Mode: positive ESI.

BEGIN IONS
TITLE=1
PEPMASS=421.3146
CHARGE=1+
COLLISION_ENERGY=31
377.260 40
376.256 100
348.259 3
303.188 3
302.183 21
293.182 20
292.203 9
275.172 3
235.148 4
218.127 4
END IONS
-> Not annotated. Retention 476 s.

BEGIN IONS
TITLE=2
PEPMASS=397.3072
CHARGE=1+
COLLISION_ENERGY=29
379.298 25 C27H39O+ (loss of H2O)
277.193 25
270.193 26
269.186 31
253.191 90
251.178 39 C19H23+
213.161 33
213.122 24
212.150 24
211.146 84 C16H19+
185.131 28 C14H17+
183.115 23 C14H15+
175.108 24
173.129 24
171.117 27
161.129 29
159.115 44 C12H15+
157.101 100 C12H13+
155.083 22
149.130 42
147.113 61
145.101 45 C11H13+
144.101 25
137.129 26
135.116 33 C10H15+
133.100 30 C10H13+
125.095 31 C8H13O+
123.115 34 C9H15+
123.079 30 C8H11O+
122.103 22
121.100 68 C9H13+
117.069 38 C9H9+
109.100 63 C8H13+
109.064 52 C7H9O+
107.084 72 C8H11+
105.071 49
END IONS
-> Ion formula C27H41O2+; adduct and structure open. Retention 470 s.
Structure candidates, most likely first: diosgenin, CC1CCC2(OC1)OC1CC3C4CC=C5CC(O)CCC5(C)C4CCC3(C)C1C2C as [M+H-H2O]+ (0.16) | C=C1CCC(O)CC1=CC=C1CCCC2(C)C(C(C)CC=CC(C)(C)O)=CCC12 as [M+H]+ (0.04) | CC(=O)C(C)C=CC(C)C1CCC2C3=CC=C4CC(O)CCC4(C)C3CCC21C as [M+H]+ (0.03) | other (0.77)

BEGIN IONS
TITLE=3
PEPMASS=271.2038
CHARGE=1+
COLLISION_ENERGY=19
271.204 95 C19H27O+ (precursor)
254.196 13
253.193 100 C19H25+ (loss of H2O)
244.260 17
238.168 9
236.105 8
211.143 17
197.132 17 C15H17+ (loss of C4H10O)
185.130 20 C14H17+ (loss of C5H10O)
183.114 16
177.124 13
175.147 49 C13H19+ (loss of C6H8O)
173.131 12 C13H17+ (loss of C6H10O)
171.115 18 C13H15+
165.124 9
163.145 8
163.111 9 C11H15O+
161.129 8
159.116 38 C12H15+
157.099 49
147.116 42 C11H15+
145.100 59 C11H13+
143.085 22 C11H11+
142.078 8
133.098 24
131.084 33 C10H11+
129.069 9 C10H9+
123.083 9
121.100 34 C9H13+
119.085 8 C9H11+
118.073 9
117.069 16 C9H9+
111.077 10
109.100 26 C8H13+
109.064 77 C7H9O+
107.084 16 C8H11+
END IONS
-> Ion formula C19H27O+; adduct and structure open. Class: Steroids and steroid derivatives. Retention 490 s.

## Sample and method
Species: Homo sapiens
Acquired on: Agilent 6550 QTOF
Method: RPLC positive mode
Material: follicular fluid
Run details: sample source: Follicular fluid; fertility status: Control
Data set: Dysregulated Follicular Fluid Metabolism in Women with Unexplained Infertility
